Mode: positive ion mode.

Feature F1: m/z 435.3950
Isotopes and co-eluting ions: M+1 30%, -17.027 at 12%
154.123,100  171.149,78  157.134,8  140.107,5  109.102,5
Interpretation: The ion is C27H51N2O2+. (p = 1.00). It comes off at 461 s.
Assigned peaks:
109.102: C8H13+
140.107: C8H14NO+
154.123: C9H16NO+
157.134: C8H17N2O+
171.149: C9H19N2O+

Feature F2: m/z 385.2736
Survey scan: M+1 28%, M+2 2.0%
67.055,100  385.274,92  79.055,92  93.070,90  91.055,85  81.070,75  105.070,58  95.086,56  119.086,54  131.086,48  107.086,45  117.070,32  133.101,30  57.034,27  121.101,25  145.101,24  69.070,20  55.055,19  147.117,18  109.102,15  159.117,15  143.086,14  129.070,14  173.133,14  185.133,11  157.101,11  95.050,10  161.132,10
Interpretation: The ion is C25H37O3+. Possibly formed in the source. (p = 0.99). It comes off at 462 s.
Assigned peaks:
55.055: C4H7+
57.034: C3H5O+
67.055: C5H7+
69.070: C5H9+
79.055: C6H7+
81.070: C6H9+
91.055: C7H7+
93.070: C7H9+
95.050: C6H7O+
95.086: C7H11+
105.070: C8H9+
107.086: C8H11+
109.102: C8H13+
117.070: C9H9+
119.086: C9H11+
121.101: C9H13+
129.070: C10H9+
131.086: C10H11+
133.101: C10H13+
143.086: C11H11+
145.101: C11H13+
147.117: C11H15+
157.101: C12H13+
159.117: C12H15+
161.132: C12H17+
173.133: C13H17+
185.133: C14H17+
385.274: C25H37O3+ precursor

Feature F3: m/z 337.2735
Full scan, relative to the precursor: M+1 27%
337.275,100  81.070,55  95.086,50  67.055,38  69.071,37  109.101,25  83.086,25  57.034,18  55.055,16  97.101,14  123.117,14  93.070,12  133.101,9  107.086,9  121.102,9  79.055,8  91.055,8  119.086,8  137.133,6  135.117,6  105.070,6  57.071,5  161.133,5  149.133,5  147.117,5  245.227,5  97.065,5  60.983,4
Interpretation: The ion is C21H37O3+. (p = 1.00). It comes off at 464 s.
Assigned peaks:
55.055: C4H7+
57.034: C3H5O+
57.071: C4H9+
67.055: C5H7+
69.071: C5H9+
79.055: C6H7+
81.070: C6H9+
83.086: C6H11+
91.055: C7H7+
93.070: C7H9+
95.086: C7H11+
97.065: C6H9O+
97.101: C7H13+
105.070: C8H9+
107.086: C8H11+
109.101: C8H13+
119.086: C9H11+
121.102: C9H13+
123.117: C9H15+
133.101: C10H13+
135.117: C10H15+
137.133: C10H17+
147.117: C11H15+
149.133: C11H17+
161.133: C12H17+
245.227: C18H29+
337.275: C21H37O3+ precursor

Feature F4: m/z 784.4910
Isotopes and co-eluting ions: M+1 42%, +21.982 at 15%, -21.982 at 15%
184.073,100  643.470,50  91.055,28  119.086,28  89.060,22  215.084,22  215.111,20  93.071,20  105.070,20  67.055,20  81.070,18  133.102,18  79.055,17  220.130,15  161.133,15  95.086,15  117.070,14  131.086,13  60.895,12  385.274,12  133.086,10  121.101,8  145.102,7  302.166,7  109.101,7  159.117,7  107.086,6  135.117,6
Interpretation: The ion is best explained as C45H71NO8P+. It comes off at 467 s.
Assigned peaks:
67.055: C5H7+
79.055: C6H7+
81.070: C6H9+
91.055: C7H7+
93.071: C7H9+
95.086: C7H11+
105.070: C8H9+
107.086: C8H11+
109.101: C8H13+
117.070: C9H9+
119.086: C9H11+
121.101: C9H13+
131.086: C10H11+
133.102: C10H13+
135.117: C10H15+
145.102: C11H13+
159.117: C12H15+
161.133: C12H17+
184.073: C5H15NO4P+
215.084: C10H16O3P+
385.274: C25H37O3+

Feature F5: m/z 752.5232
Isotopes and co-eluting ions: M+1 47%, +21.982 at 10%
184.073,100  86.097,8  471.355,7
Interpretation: [M+H]+ of PC 34:5, C42H74NO8P (rule-based lipid annotation). It comes off at 472 s.
Assigned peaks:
86.097: C5H12N+
184.073: C5H15NO4P+

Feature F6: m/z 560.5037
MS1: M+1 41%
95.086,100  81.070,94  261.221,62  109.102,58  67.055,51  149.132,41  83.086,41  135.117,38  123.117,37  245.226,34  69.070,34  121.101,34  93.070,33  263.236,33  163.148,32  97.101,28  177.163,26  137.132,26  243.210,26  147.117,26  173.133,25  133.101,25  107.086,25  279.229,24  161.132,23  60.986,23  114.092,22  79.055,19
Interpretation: The ion is C36H66NO3+. (p = 0.94). It comes off at 474 s.
Assigned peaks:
67.055: C5H7+
69.070: C5H9+
79.055: C6H7+
81.070: C6H9+
83.086: C6H11+
93.070: C7H9+
95.086: C7H11+
97.101: C7H13+
107.086: C8H11+
109.102: C8H13+
121.101: C9H13+
123.117: C9H15+
133.101: C10H13+
135.117: C10H15+
137.132: C10H17+
147.117: C11H15+
149.132: C11H17+
173.133: C13H17+
261.221: C18H29O+

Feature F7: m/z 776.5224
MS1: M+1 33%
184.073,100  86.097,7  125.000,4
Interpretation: Level 3: PC 36:7 | C44H74NO8P | [M+H]+. It comes off at 474 s.
Assigned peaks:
86.097: C5H12N+
125.000: C2H6O4P+
184.073: C5H15NO4P+

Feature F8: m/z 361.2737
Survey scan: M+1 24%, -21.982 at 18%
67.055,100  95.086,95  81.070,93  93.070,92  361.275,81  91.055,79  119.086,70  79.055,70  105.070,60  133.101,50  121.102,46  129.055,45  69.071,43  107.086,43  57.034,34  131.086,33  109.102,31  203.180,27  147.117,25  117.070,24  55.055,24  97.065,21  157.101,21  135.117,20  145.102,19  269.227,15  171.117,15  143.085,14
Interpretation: The ion is C23H37O3+. (p = 1.00). It comes off at 476 s.
Assigned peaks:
55.055: C4H7+
57.034: C3H5O+
67.055: C5H7+
69.071: C5H9+
79.055: C6H7+
81.070: C6H9+
91.055: C7H7+
93.070: C7H9+
95.086: C7H11+
97.065: C6H9O+
105.070: C8H9+
107.086: C8H11+
109.102: C8H13+
117.070: C9H9+
119.086: C9H11+
121.102: C9H13+
129.055: C6H9O3+
131.086: C10H11+
133.101: C10H13+
135.117: C10H15+
143.085: C11H11+
145.102: C11H13+
147.117: C11H15+
157.101: C12H13+
171.117: C13H15+
203.180: C15H23+
269.227: C20H29+
361.275: C23H37O3+ precursor

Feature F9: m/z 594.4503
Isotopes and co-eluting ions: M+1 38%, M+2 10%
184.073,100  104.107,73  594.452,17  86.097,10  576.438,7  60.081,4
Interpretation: Lipid: LPC 23:0 (C31H64NO7P, [M+H]+). The spectrum gives chain length, not branching or attachment site. It comes off at 477 s.
Assigned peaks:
60.081: C3H10N+
86.097: C5H12N+
104.107: C5H14NO+
184.073: C5H15NO4P+
594.452: C31H65NO7P+ precursor

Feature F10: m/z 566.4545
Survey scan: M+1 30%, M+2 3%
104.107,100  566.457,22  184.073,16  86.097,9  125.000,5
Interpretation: The ion is C30H65NO6P+. (p = 1.00). It comes off at 479 s.
Assigned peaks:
86.097: C5H12N+
104.107: C5H14NO+
125.000: C2H6O4P+
184.073: C5H15NO4P+
566.457: C30H65NO6P+ precursor

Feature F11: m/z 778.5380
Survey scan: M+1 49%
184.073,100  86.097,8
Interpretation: C44H77NO8P+; most likely C44H76NO8P as [M+H]+. No structure assigned. (p = 0.97). It comes off at 480 s.
Assigned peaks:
86.097: C5H12N+
184.073: C5H15NO4P+

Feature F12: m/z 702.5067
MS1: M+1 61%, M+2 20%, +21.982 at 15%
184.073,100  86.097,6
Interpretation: Level 3: PC 30:2 | C38H72NO8P | [M+H]+. It comes off at 480 s.
Assigned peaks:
86.097: C5H12N+
184.073: C5H15NO4P+

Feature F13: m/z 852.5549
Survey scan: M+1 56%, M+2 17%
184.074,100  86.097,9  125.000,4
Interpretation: [M+H]+ of PC 42:11, C50H78NO8P (rule-based lipid annotation). It comes off at 481 s.
Assigned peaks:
86.097: C5H12N+
125.000: C2H6O4P+
184.074: C5H15NO4P+

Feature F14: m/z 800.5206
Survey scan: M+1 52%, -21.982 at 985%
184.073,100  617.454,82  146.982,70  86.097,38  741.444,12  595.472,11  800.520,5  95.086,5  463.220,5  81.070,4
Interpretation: The ion is C44H76NNaO8P+. Class: Glycerophospholipids. (p = 0.97). It comes off at 484 s.
Assigned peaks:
81.070: C6H9+
86.097: C5H12N+
95.086: C7H11+
146.982: C2H5NaO4P+
800.520: C44H76NNaO8P+ precursor

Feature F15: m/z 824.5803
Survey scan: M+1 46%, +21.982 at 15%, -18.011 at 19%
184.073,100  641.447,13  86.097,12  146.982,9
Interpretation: Lipid PC 38:5;O (C46H82NO9P, [M+H]+); chains and positions are not fixed. (p = 0.92). It comes off at 484 s.
Assigned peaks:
86.097: C5H12N+
184.073: C5H15NO4P+

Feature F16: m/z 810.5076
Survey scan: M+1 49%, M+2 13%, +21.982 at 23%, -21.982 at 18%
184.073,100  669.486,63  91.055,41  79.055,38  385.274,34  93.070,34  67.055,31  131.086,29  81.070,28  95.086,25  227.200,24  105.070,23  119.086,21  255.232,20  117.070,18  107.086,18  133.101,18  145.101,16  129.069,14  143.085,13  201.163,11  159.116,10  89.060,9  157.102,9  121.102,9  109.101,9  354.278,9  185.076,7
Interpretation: The ion is C47H73NO8P+. (p = 0.97). It comes off at 487 s.
Assigned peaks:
67.055: C5H7+
79.055: C6H7+
81.070: C6H9+
91.055: C7H7+
93.070: C7H9+
95.086: C7H11+
105.070: C8H9+
107.086: C8H11+
109.101: C8H13+
117.070: C9H9+
119.086: C9H11+
121.102: C9H13+
131.086: C10H11+
133.101: C10H13+
145.101: C11H13+
157.102: C12H13+
184.073: C5H15NO4P+
227.200: C14H27O2+
255.232: C16H31O2+
354.278: C17H41NO4P+

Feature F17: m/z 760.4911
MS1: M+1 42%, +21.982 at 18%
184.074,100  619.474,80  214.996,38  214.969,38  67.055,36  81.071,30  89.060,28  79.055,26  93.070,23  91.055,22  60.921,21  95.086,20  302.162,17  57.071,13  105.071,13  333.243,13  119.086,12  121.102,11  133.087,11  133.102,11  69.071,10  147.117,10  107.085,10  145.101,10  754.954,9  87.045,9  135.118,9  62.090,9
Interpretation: The ion is C43H71NO8P+. (p = 0.97). It comes off at 490 s.
Assigned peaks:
57.071: C4H9+
67.055: C5H7+
69.071: C5H9+
79.055: C6H7+
81.071: C6H9+
87.045: C4H7O2+
91.055: C7H7+
93.070: C7H9+
95.086: C7H11+
105.071: C8H9+
107.085: C8H11+
119.086: C9H11+
121.102: C9H13+
133.102: C10H13+
135.118: C10H15+
147.117: C11H15+
184.074: C5H15NO4P+
214.996: C4H8O8P+
333.243: C21H33O3+
619.474: C41H63O4+

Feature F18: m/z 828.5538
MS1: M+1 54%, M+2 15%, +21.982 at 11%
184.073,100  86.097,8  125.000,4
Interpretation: Fragments are those of a phosphatidylcholine. Mass fits PC 40:9, C48H78NO8P, as [M+H]+. Sum composition; the individual chains are not resolved. It comes off at 493 s.
Assigned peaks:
86.097: C5H12N+
125.000: C2H6O4P+
184.073: C5H15NO4P+

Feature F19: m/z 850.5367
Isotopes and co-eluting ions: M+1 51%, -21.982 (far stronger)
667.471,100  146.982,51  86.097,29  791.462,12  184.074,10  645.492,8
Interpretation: C48H78NNaO8P+; most likely C48H78NO8P as [M+Na]+. No structure assigned. (p = 0.91). It comes off at 494 s.
Assigned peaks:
86.097: C5H12N+
146.982: C2H5NaO4P+
645.492: C43H65O4+
791.462: C45H69NaO8P+

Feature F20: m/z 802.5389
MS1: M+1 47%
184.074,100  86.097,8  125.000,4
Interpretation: PC 38:8, C46H76NO8P, [M+H]+; phosphatidylcholine by its class-specific fragments. Sum composition; the individual chains are not resolved. It comes off at 494 s.
Assigned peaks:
86.097: C5H12N+
125.000: C2H6O4P+
184.074: C5H15NO4P+

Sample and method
Species: Mus musculus
Acquired on: Thermo Q Exactive HF-X Orbitrap
Material: liver
Method: reversed phase C18 lipidomics, positive/negative switching
Genotype: wild type
Extract: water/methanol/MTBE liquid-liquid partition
Strain: C57BL/6J
Sample: experimental factor(s): p53 +/+
Study: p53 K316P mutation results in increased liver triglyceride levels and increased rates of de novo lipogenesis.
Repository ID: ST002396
